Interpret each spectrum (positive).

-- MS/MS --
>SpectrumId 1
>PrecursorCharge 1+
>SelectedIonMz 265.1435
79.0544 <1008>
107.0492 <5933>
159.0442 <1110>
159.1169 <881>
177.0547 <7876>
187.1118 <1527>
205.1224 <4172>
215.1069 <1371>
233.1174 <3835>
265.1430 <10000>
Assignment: Composition C15H21O4+; not identified further. (p = 1.00). Observed at 9.9 min.
Peak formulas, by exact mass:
- m/z 79.0544 C6H7+
- m/z 107.0492 C7H7O+
- m/z 159.1169 C12H15+
- m/z 177.0547 C10H9O3+
- m/z 187.1118 C13H15O+
- m/z 205.1224 C13H17O2+
- m/z 215.1069 C14H15O2+
- m/z 233.1174 C14H17O3+
- m/z 265.1430 precursor

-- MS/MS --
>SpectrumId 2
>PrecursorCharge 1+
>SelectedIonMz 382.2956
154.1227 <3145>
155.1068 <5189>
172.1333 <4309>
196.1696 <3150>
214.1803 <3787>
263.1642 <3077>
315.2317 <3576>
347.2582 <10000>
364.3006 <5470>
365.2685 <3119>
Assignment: Composition C22H40NO4+; not identified further. (p = 1.00). Observed at 10.0 min.
Peak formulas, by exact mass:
- m/z 154.1227 C9H16NO+
- m/z 155.1068 C9H15O2+
- m/z 172.1333 C9H18NO2+
- m/z 196.1696 C12H22NO+
- m/z 214.1803 C12H24NO2+
- m/z 315.2317 C21H31O2+
- m/z 347.2582 C22H35O3+
- m/z 365.2685 C22H37O4+

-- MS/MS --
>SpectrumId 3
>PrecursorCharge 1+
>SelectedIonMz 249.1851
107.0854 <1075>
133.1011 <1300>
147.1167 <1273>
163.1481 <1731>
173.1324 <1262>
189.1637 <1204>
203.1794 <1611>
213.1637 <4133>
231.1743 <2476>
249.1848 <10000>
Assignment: Composition C16H25O2+; not identified further. (p = 1.00). Observed at 10.0 min.
Peak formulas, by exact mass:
- m/z 107.0854 C8H11+
- m/z 147.1167 C11H15+
- m/z 163.1481 C12H19+
- m/z 173.1324 C13H17+
- m/z 189.1637 C14H21+
- m/z 203.1794 C15H23+
- m/z 213.1637 C16H21+
- m/z 231.1743 C16H23O+
- m/z 249.1848 precursor

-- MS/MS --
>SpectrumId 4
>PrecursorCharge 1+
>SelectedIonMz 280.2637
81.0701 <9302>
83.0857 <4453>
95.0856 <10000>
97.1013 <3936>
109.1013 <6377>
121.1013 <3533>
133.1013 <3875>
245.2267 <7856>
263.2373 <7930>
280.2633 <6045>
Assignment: Composition C18H34NO+; not identified further. Class: Fatty Acyls. (p = 0.99). Observed at 10.1 min.
Peak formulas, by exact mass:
- m/z 81.0701 C6H9+
- m/z 83.0857 C6H11+
- m/z 95.0856 C7H11+
- m/z 97.1013 C7H13+
- m/z 109.1013 C8H13+
- m/z 245.2267 C18H29+
- m/z 263.2373 C18H31O+
- m/z 280.2633 precursor

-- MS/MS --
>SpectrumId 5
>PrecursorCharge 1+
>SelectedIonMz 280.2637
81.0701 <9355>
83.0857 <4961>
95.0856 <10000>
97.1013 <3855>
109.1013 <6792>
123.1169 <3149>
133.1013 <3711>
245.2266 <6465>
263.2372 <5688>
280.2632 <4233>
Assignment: Composition C18H34NO+; not identified further. Class: Fatty Acyls. (p = 0.99). Observed at 10.2 min.
Peak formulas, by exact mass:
- m/z 81.0701 C6H9+
- m/z 83.0857 C6H11+
- m/z 95.0856 C7H11+
- m/z 97.1013 C7H13+
- m/z 109.1013 C8H13+
- m/z 123.1169 C9H15+
- m/z 245.2266 C18H29+
- m/z 263.2372 C18H31O+
- m/z 280.2632 precursor

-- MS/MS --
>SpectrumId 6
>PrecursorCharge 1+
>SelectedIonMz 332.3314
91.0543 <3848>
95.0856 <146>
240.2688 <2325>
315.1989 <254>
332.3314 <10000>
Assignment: Benzyl-dimethyl-tetradecylammonium, CCCCCCCCCCCCCC[N+](C)(C)Cc1ccccc1 or a close isomer (C23H42N, [M]+). Class: Benzene and substituted derivatives. (p = 0.96). Observed at 10.2 min.
Possible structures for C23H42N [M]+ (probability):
- Benzyl-dimethyl-tetradecylammonium, CCCCCCCCCCCCCC[N+](C)(C)Cc1ccccc1 0.96
- not listed 0.04
Peak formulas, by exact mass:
- m/z 91.0543 C7H7+
- m/z 240.2688 C16H34N+
- m/z 332.3314 precursor

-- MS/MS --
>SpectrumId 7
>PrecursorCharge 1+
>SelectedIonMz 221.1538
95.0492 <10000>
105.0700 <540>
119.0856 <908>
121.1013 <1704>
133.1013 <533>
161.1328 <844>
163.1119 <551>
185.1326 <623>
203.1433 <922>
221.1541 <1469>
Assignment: Composition C14H21O2+; not identified further. (p = 1.00). Observed at 10.2 min.
Peak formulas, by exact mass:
- m/z 95.0492 C6H7O+
- m/z 105.0700 C8H9+
- m/z 119.0856 C9H11+
- m/z 161.1328 C12H17+
- m/z 163.1119 C11H15O+
- m/z 185.1326 C14H17+
- m/z 203.1433 C14H19O+
- m/z 221.1541 precursor

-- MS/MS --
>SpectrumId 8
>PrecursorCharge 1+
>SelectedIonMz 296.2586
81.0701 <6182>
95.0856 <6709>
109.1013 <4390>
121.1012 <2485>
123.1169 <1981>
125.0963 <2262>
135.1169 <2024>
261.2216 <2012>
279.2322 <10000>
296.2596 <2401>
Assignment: Composition C18H34NO2+; not identified further. (p = 1.00). Observed at 10.3 min.
Peak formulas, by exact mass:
- m/z 81.0701 C6H9+
- m/z 95.0856 C7H11+
- m/z 109.1013 C8H13+
- m/z 123.1169 C9H15+
- m/z 125.0963 C8H13O+
- m/z 135.1169 C10H15+
- m/z 261.2216 C18H29O+
- m/z 279.2322 C18H31O2+
- m/z 296.2596 precursor

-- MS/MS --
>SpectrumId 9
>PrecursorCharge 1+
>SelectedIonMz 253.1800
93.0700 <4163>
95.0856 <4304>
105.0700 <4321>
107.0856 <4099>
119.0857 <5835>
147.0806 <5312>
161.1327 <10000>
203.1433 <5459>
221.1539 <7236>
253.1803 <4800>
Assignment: Composition C15H25O3+; not identified further. (p = 1.00). Observed at 10.3 min.
Peak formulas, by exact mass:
- m/z 93.0700 C7H9+
- m/z 95.0856 C7H11+
- m/z 105.0700 C8H9+
- m/z 107.0856 C8H11+
- m/z 119.0857 C9H11+
- m/z 161.1327 C12H17+
- m/z 203.1433 C14H19O+
- m/z 221.1539 C14H21O2+
- m/z 253.1803 precursor

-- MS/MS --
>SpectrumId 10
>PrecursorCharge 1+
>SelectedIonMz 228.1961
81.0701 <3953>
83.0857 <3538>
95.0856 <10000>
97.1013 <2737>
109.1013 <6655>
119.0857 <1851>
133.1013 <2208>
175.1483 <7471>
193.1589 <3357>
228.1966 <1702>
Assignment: Composition C13H26NO2+; not identified further. Class: Fatty Acyls. (p = 1.00). Observed at 10.3 min.
Peak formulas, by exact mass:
- m/z 81.0701 C6H9+
- m/z 83.0857 C6H11+
- m/z 95.0856 C7H11+
- m/z 97.1013 C7H13+
- m/z 109.1013 C8H13+
- m/z 119.0857 C9H11+
- m/z 175.1483 C13H19+
- m/z 193.1589 C13H21O+
- m/z 228.1966 precursor

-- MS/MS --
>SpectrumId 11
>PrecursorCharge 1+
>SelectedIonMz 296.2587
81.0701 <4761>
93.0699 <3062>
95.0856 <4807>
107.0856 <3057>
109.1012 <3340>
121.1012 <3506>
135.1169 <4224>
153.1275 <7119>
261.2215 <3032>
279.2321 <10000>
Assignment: Composition C18H34NO2+; not identified further. (p = 1.00). Observed at 10.4 min.
Peak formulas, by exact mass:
- m/z 81.0701 C6H9+
- m/z 93.0699 C7H9+
- m/z 95.0856 C7H11+
- m/z 107.0856 C8H11+
- m/z 109.1012 C8H13+
- m/z 135.1169 C10H15+
- m/z 153.1275 C10H17O+
- m/z 261.2215 C18H29O+
- m/z 279.2321 C18H31O2+

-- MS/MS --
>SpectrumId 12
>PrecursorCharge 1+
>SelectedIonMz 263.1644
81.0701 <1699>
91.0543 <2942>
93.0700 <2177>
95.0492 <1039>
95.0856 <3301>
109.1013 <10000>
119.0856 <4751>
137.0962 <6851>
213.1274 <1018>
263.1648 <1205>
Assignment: Composition C16H23O3+; not identified further. (p = 1.00). Observed at 10.5 min.
Peak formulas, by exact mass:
- m/z 81.0701 C6H9+
- m/z 91.0543 C7H7+
- m/z 93.0700 C7H9+
- m/z 95.0492 C6H7O+
- m/z 95.0856 C7H11+
- m/z 109.1013 C8H13+
- m/z 119.0856 C9H11+
- m/z 137.0962 C9H13O+
- m/z 213.1274 C15H17O+
- m/z 263.1648 precursor

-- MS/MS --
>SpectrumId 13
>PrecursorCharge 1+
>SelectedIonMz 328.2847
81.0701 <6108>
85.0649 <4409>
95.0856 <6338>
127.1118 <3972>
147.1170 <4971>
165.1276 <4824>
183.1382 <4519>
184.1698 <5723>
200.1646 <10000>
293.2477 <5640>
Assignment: Composition C19H38NO3+; not identified further. (p = 1.00). Observed at 10.7 min.
Peak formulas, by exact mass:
- m/z 81.0701 C6H9+
- m/z 85.0649 C5H9O+
- m/z 95.0856 C7H11+
- m/z 127.1118 C8H15O+
- m/z 147.1170 C11H15+
- m/z 165.1276 C11H17O+
- m/z 183.1382 C11H19O2+
- m/z 184.1698 C11H22NO+
- m/z 200.1646 C11H22NO2+
- m/z 293.2477 C19H33O2+

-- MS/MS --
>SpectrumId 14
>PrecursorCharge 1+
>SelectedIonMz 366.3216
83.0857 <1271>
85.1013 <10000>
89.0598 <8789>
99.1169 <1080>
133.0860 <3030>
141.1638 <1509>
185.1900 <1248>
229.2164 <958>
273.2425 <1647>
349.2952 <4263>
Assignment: Ion C19H44NO5+, likely [M+NH4]+ of C19H40O5; structure open. Class: Organooxygen compounds. (p = 0.99). Observed at 10.7 min.
Peak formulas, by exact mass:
- m/z 83.0857 C6H11+
- m/z 85.1013 C6H13+
- m/z 99.1169 C7H15+
- m/z 141.1638 C10H21+
- m/z 185.1900 C12H25O+
- m/z 273.2425 C16H33O3+
- m/z 349.2952 C19H41O5+

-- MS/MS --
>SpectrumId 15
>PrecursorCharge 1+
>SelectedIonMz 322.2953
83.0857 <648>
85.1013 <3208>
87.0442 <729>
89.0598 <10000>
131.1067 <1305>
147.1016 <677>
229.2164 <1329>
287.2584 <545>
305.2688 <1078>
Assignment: Ion C17H40NO4+, likely [M+NH4]+ of C17H36O4; structure open. Class: Organooxygen compounds. (p = 0.99). Observed at 10.7 min.
Possible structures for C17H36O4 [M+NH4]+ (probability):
- CCCCCCCCCCOCCOCCOCC(C)O (in silico) 0.16
- not listed 0.84
Peak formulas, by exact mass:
- m/z 83.0857 C6H11+
- m/z 85.1013 C6H13+
- m/z 87.0442 C4H7O2+
- m/z 131.1067 C7H15O2+
- m/z 147.1016 C7H15O3+
- m/z 229.2164 C14H29O2+
- m/z 287.2584 C17H35O3+
- m/z 305.2688 C17H37O4+

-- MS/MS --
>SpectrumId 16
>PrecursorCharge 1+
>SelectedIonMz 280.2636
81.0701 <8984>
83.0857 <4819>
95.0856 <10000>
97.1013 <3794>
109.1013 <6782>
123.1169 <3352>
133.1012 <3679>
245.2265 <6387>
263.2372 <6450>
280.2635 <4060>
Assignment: Composition C18H34NO+; not identified further. Class: Fatty Acyls. (p = 0.99). Observed at 10.7 min.
Peak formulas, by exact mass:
- m/z 81.0701 C6H9+
- m/z 83.0857 C6H11+
- m/z 95.0856 C7H11+
- m/z 97.1013 C7H13+
- m/z 109.1013 C8H13+
- m/z 123.1169 C9H15+
- m/z 245.2265 C18H29+
- m/z 263.2372 C18H31O+
- m/z 280.2635 precursor

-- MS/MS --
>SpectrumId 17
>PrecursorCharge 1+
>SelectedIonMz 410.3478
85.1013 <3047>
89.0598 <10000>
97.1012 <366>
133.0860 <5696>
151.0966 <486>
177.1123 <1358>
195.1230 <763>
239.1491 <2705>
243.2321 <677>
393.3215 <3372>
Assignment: Ion C21H48NO6+, likely [M+NH4]+ of C21H44O6; structure open. Class: Organooxygen compounds. (p = 0.94). Observed at 10.7 min.
Peak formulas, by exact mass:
- m/z 85.1013 C6H13+
- m/z 151.0966 C6H15O4+
- m/z 195.1230 C8H19O5+
- m/z 239.1491 C10H23O6+
- m/z 393.3215 C21H45O6+

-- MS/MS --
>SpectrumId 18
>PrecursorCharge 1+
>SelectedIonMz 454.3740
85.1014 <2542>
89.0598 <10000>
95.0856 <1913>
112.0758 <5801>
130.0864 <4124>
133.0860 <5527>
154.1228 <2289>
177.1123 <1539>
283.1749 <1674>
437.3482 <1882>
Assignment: Composition C23H52NO7+; not identified further. (p = 1.00). Observed at 10.7 min.
Peak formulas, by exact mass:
- m/z 85.1014 C6H13+
- m/z 89.0598 C4H9O2+
- m/z 95.0856 C7H11+
- m/z 154.1228 C9H16NO+
- m/z 177.1123 C8H17O4+
- m/z 283.1749 C12H27O7+
- m/z 437.3482 C23H49O7+

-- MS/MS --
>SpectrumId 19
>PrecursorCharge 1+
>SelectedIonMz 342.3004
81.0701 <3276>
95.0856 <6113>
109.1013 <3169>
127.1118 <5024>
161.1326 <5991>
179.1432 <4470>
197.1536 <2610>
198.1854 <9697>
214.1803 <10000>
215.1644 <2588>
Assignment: Composition C20H40NO3+; not identified further. (p = 0.91). Observed at 10.9 min.
Peak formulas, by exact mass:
- m/z 81.0701 C6H9+
- m/z 95.0856 C7H11+
- m/z 109.1013 C8H13+
- m/z 127.1118 C8H15O+
- m/z 161.1326 C12H17+
- m/z 179.1432 C12H19O+
- m/z 197.1536 C12H21O2+
- m/z 198.1854 C12H24NO+
- m/z 214.1803 C12H24NO2+
- m/z 215.1644 C12H23O3+

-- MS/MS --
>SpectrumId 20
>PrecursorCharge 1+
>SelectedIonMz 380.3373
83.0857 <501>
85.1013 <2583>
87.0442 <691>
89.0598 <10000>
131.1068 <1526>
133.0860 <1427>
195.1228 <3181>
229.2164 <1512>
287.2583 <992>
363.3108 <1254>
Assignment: 3,6,9,12-Tetraoxatetracosan-1-ol, CCCCCCCCCCCCOCCOCCOCCOCCO or a close isomer (C20H42O5, [M+NH4]+). Class: Organooxygen compounds. (p = 0.92). Observed at 10.9 min.
Possible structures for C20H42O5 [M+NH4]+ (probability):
- 3,6,9,12-Tetraoxatetracosan-1-ol, CCCCCCCCCCCCOCCOCCOCCOCCO 0.33
- CCCCCCCCCCOCCOCCOCC(C)OCC(C)O (in silico) 0.07
- not listed 0.60
Peak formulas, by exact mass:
- m/z 83.0857 C6H11+
- m/z 85.1013 C6H13+
- m/z 87.0442 C4H7O2+
- m/z 131.1068 C7H15O2+
- m/z 195.1228 C8H19O5+
- m/z 287.2583 C17H35O3+
- m/z 363.3108 C20H43O5+

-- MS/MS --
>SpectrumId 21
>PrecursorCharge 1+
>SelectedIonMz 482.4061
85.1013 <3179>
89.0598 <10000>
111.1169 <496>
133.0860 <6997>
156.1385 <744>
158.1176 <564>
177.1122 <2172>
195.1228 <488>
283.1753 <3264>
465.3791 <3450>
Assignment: Ion C25H56NO7+, likely [M+NH4]+ of C25H52O7; structure open. Class: Organooxygen compounds. (p = 0.97). Observed at 10.9 min.
Possible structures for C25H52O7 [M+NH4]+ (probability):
- CCCCCCCCCCCCCOCCOCCOCCOCCOCCOCCO 0.30
- CC(C)CCCCCCCCCCOCCOCCOCCOCCOCCOCCO 0.09
- not listed 0.61
Peak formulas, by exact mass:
- m/z 85.1013 C6H13+
- m/z 111.1169 C8H15+
- m/z 156.1385 C9H18NO+
- m/z 158.1176 C8H16NO2+
- m/z 195.1228 C8H19O5+
- m/z 283.1753 C12H27O7+
- m/z 465.3791 C25H53O7+

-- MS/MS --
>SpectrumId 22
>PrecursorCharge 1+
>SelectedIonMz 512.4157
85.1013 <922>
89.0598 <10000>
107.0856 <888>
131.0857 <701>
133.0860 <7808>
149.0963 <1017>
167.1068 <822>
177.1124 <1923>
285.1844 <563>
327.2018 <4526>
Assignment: Ion C26H58NO8+, likely [M+NH4]+ of C26H54O8; structure open. Class: Organooxygen compounds. (p = 0.92). Observed at 10.9 min.
Possible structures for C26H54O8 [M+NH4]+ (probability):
- Dodecylheptaglycol, CCCCCCCCCCCCOCCOCCOCCOCCOCCOCCOCCO 0.30
- CCCCCCCCCCC(C)OCCOCCOCCOCCOCCOCCOCCO (in silico) 0.05
- not listed 0.65
Peak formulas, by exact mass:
- m/z 85.1013 C6H13+
- m/z 89.0598 C4H9O2+
- m/z 107.0856 C8H11+
- m/z 131.0857 C10H11+
- m/z 149.0963 C10H13O+
- m/z 167.1068 C10H15O2+
- m/z 177.1124 C8H17O4+
- m/z 327.2018 C14H31O8+

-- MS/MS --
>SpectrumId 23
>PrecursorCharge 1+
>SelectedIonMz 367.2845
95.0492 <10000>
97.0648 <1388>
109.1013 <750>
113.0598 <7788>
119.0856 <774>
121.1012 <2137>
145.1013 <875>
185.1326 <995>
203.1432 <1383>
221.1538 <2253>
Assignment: Composition C22H39O4+; not identified further. (p = 0.95). Observed at 10.9 min.
Peak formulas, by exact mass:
- m/z 95.0492 C6H7O+
- m/z 97.0648 C6H9O+
- m/z 109.1013 C8H13+
- m/z 113.0598 C6H9O2+
- m/z 119.0856 C9H11+
- m/z 145.1013 C11H13+
- m/z 185.1326 C14H17+
- m/z 221.1538 C14H21O2+

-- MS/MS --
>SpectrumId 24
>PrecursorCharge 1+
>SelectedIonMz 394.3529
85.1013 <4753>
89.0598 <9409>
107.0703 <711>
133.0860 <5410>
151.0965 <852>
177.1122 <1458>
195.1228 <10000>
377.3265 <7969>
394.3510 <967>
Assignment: Ion C21H48NO5+, likely [M+NH4]+ of C21H44O5; structure open. Class: Organooxygen compounds. (p = 0.96). Observed at 10.9 min.
Possible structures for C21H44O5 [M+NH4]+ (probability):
- 2-[2-[2-(2-tridecoxyethoxy)ethoxy]ethoxy]ethanol, CCCCCCCCCCCCCOCCOCCOCCOCCO 0.30
- 2-[2-[2-[2-(11-methyldodecoxy)ethoxy]ethoxy]ethoxy]ethanol, CC(C)CCCCCCCCCCOCCOCCOCCOCCO 0.05
- not listed 0.65
Peak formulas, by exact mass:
- m/z 85.1013 C6H13+
- m/z 107.0703 C4H11O3+
- m/z 151.0965 C6H15O4+
- m/z 195.1228 C8H19O5+
- m/z 377.3265 C21H45O5+
- m/z 394.3510 precursor

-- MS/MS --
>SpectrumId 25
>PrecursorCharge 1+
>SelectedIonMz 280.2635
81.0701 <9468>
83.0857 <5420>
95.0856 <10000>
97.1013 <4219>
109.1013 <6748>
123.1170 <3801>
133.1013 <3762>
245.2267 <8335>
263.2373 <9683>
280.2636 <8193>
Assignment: Composition C18H34NO+; not identified further. Class: Fatty Acyls. (p = 0.99). Observed at 11.0 min.
Peak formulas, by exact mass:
- m/z 81.0701 C6H9+
- m/z 83.0857 C6H11+
- m/z 95.0856 C7H11+
- m/z 97.1013 C7H13+
- m/z 109.1013 C8H13+
- m/z 123.1170 C9H15+
- m/z 245.2267 C18H29+
- m/z 263.2373 C18H31O+
- m/z 280.2636 precursor

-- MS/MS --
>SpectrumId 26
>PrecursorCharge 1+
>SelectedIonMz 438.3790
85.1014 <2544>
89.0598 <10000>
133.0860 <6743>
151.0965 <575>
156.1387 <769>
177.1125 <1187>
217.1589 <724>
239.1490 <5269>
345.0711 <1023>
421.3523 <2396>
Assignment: Ion C23H52NO6+, likely [M+NH4]+ of C23H48O6; structure open. Class: Organooxygen compounds. (p = 0.96). Observed at 11.0 min.
Possible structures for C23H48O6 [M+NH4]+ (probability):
- 2-[2-[2-[2-(2-tridecoxyethoxy)ethoxy]ethoxy]ethoxy]ethanol, CCCCCCCCCCCCCOCCOCCOCCOCCOCCO 0.30
- not listed 0.70
Peak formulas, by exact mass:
- m/z 85.1014 C6H13+
- m/z 151.0965 C6H15O4+
- m/z 156.1387 C9H18NO+
- m/z 217.1589 C15H21O+
- m/z 239.1490 C10H23O6+
- m/z 421.3523 C23H49O6+

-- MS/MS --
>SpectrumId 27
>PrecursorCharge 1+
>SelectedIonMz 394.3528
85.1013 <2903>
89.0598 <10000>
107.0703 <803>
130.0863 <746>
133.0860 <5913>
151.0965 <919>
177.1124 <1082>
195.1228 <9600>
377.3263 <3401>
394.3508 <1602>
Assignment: Ion C21H48NO5+, likely [M+NH4]+ of C21H44O5; structure open. Class: Organooxygen compounds. (p = 0.94). Observed at 11.0 min.
Possible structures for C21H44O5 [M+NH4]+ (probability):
- 2-[2-[2-(2-tridecoxyethoxy)ethoxy]ethoxy]ethanol, CCCCCCCCCCCCCOCCOCCOCCOCCO 0.13
- 2-[2-[2-(2-tridecan-7-yloxyethoxy)ethoxy]ethoxy]ethanol, CCCCCCC(CCCCCC)OCCOCCOCCOCCO 0.06
- CCCCCCCCCCCC(C)OCCOCCOCCOCCO (in silico) 0.04
- not listed 0.77
Peak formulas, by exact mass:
- m/z 85.1013 C6H13+
- m/z 107.0703 C4H11O3+
- m/z 151.0965 C6H15O4+
- m/z 195.1228 C8H19O5+
- m/z 377.3263 C21H45O5+
- m/z 394.3508 precursor

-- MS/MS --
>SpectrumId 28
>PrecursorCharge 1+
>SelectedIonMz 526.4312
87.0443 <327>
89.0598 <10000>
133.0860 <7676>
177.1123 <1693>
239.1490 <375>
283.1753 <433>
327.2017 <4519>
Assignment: Ion C27H60NO8+, likely [M+NH4]+ of C27H56O8; structure open. Class: Organooxygen compounds. (p = 0.99). Observed at 11.1 min.
Possible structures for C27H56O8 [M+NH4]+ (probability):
- CCCCCCCCCCCCCOCCOCCOCCOCCOCCOCCOCCO 0.19
- CCCCCCCCCCCC(C)OCCOCCOCCOCCOCCOCCOCCO (in silico) 0.10
- not listed 0.71
Peak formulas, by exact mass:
- m/z 283.1753 C12H27O7+
- m/z 327.2017 C14H31O8+

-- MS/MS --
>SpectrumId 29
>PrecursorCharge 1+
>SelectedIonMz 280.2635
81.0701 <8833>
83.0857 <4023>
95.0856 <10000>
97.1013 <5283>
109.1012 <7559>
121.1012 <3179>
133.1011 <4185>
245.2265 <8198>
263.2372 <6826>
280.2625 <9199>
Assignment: Composition C18H34NO+; not identified further. Class: Fatty Acyls. (p = 0.99). Observed at 11.1 min.
Peak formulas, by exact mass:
- m/z 81.0701 C6H9+
- m/z 83.0857 C6H11+
- m/z 95.0856 C7H11+
- m/z 97.1013 C7H13+
- m/z 109.1012 C8H13+
- m/z 245.2265 C18H29+
- m/z 263.2372 C18H31O+
- m/z 280.2625 precursor

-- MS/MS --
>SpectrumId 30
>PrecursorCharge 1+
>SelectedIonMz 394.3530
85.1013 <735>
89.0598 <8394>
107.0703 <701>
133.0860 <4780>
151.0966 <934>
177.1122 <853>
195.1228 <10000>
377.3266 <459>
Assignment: Ion C21H48NO5+, likely [M+NH4]+ of C21H44O5; structure open. Class: Organooxygen compounds. (p = 0.98). Observed at 11.1 min.
Possible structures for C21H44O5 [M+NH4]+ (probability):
- 2-[2-[2-(2-tridecoxyethoxy)ethoxy]ethoxy]ethanol, CCCCCCCCCCCCCOCCOCCOCCOCCO 0.13
- 2-[2-[2-(2-tridecan-7-yloxyethoxy)ethoxy]ethoxy]ethanol, CCCCCCC(CCCCCC)OCCOCCOCCOCCO 0.06
- CCCCCCCCCCCC(C)OCCOCCOCCOCCO (in silico) 0.04
- not listed 0.77
Peak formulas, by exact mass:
- m/z 85.1013 C6H13+
- m/z 107.0703 C4H11O3+
- m/z 151.0966 C6H15O4+
- m/z 195.1228 C8H19O5+
- m/z 377.3266 C21H45O5+

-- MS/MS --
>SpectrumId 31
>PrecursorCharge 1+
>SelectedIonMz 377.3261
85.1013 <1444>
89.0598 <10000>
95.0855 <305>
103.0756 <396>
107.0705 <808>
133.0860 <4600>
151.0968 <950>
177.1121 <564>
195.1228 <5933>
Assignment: Ion C21H45O5+, likely [M+H]+ of C21H44O5; structure open. Class: Organooxygen compounds. (p = 0.97). Observed at 11.1 min.
Possible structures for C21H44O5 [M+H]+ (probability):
- 2-[2-[2-(2-tridecoxyethoxy)ethoxy]ethoxy]ethanol, CCCCCCCCCCCCCOCCOCCOCCOCCO 0.43
- 2-[2-[2-[2-(11-methyldodecoxy)ethoxy]ethoxy]ethoxy]ethanol, CC(C)CCCCCCCCCCOCCOCCOCCOCCO 0.05
- not listed 0.52
Peak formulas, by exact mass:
- m/z 85.1013 C6H13+
- m/z 107.0705 C4H11O3+
- m/z 151.0968 C6H15O4+
- m/z 195.1228 C8H19O5+

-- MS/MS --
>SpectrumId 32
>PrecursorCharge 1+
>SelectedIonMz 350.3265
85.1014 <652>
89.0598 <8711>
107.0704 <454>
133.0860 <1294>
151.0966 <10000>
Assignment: Ion C19H44NO4+, likely [M+NH4]+ of C19H40O4; structure open. Class: Organooxygen compounds. (p = 0.94). Observed at 11.2 min.
Possible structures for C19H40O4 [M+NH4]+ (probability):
- 2-[2-(2-tridecoxyethoxy)ethoxy]ethanol, CCCCCCCCCCCCCOCCOCCOCCO 0.50
- 2-[2-(2-tridecan-2-yloxyethoxy)ethoxy]ethanol, CCCCCCCCCCCC(C)OCCOCCOCCO 0.09
- not listed 0.41
Peak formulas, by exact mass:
- m/z 85.1014 C6H13+
- m/z 107.0704 C4H11O3+
- m/z 151.0966 C6H15O4+

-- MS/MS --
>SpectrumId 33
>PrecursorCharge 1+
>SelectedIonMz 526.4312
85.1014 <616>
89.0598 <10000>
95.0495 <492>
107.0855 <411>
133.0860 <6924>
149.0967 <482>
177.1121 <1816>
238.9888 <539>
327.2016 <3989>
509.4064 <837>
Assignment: Ion C27H60NO8+, likely [M+NH4]+ of C27H56O8; structure open. Class: Organooxygen compounds. (p = 0.95). Observed at 11.2 min.
Possible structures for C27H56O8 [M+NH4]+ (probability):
- CCCCCCCCCCCCCOCCOCCOCCOCCOCCOCCOCCO 0.19
- CCCCCCCCCCCC(C)OCCOCCOCCOCCOCCOCCOCCO (in silico) 0.10
- not listed 0.71
Peak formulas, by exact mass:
- m/z 85.1014 C6H13+
- m/z 95.0495 C6H7O+
- m/z 107.0855 C8H11+
- m/z 149.0967 C10H13O+
- m/z 327.2016 C14H31O8+
- m/z 509.4064 C27H57O8+

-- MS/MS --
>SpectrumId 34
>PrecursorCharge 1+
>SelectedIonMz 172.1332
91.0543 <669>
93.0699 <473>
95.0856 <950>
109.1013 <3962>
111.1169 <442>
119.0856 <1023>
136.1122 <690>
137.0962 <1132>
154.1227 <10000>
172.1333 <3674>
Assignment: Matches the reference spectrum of gabapentin. Formula C9H17NO2, ion [M+H]+, structure NCC1(CC(=O)O)CCCCC1. Compound class: Organic acids and derivatives > Carboxylic acids and derivatives. Observed at 11.2 min.
Peak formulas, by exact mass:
- m/z 91.0543 C7H7+
- m/z 93.0699 C7H9+
- m/z 95.0856 C7H11+
- m/z 109.1013 C8H13+
- m/z 119.0856 C9H11+
- m/z 136.1122 C9H14N+
- m/z 137.0962 C9H13O+
- m/z 154.1227 C9H16NO+
- m/z 172.1333 precursor

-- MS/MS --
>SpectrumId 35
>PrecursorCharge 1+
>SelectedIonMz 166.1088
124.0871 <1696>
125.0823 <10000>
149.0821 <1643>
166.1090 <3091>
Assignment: Composition C7H12N5+; not identified further. (p = 1.00). Observed at 11.2 min.
Peak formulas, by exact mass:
- m/z 124.0871 C6H10N3+
- m/z 125.0823 C5H9N4+
- m/z 149.0821 C7H9N4+
- m/z 166.1090 precursor

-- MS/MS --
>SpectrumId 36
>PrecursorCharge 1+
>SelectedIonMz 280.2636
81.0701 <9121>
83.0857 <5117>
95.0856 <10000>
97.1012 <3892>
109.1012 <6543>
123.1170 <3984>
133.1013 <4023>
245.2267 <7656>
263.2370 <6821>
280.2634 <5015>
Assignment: Composition C18H34NO+; not identified further. Class: Fatty Acyls. (p = 0.99). Observed at 11.2 min.
Peak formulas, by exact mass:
- m/z 81.0701 C6H9+
- m/z 83.0857 C6H11+
- m/z 95.0856 C7H11+
- m/z 97.1012 C7H13+
- m/z 109.1012 C8H13+
- m/z 123.1170 C9H15+
- m/z 245.2267 C18H29+
- m/z 263.2370 C18H31O+
- m/z 280.2634 precursor

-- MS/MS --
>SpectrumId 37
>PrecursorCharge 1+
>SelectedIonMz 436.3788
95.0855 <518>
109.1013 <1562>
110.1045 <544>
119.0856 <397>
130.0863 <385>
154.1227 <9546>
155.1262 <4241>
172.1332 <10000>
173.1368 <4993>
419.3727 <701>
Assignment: Ion C27H50NO3+, likely [M+H]+ of C27H49NO3; structure open. (p = 0.91). Observed at 11.2 min.
Peak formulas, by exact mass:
- m/z 95.0855 C7H11+
- m/z 109.1013 C8H13+
- m/z 154.1227 C9H16NO+
- m/z 172.1332 C9H18NO2+

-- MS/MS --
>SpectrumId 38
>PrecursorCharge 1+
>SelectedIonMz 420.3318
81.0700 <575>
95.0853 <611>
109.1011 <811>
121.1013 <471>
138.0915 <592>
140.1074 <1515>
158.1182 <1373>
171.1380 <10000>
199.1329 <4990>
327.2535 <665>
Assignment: Ion C22H46NO6+, likely [M+NH4]+ of C22H42O6; structure open. (p = 0.91). Observed at 11.2 min.
Peak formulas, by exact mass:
- m/z 81.0700 C6H9+
- m/z 95.0853 C7H11+
- m/z 109.1011 C8H13+
- m/z 158.1182 C8H16NO2+
- m/z 171.1380 C10H19O2+
- m/z 199.1329 C11H19O3+
- m/z 327.2535 C19H35O4+

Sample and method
Source given for the study: environmental samples
Mass spectrometer: Q Exactive
Study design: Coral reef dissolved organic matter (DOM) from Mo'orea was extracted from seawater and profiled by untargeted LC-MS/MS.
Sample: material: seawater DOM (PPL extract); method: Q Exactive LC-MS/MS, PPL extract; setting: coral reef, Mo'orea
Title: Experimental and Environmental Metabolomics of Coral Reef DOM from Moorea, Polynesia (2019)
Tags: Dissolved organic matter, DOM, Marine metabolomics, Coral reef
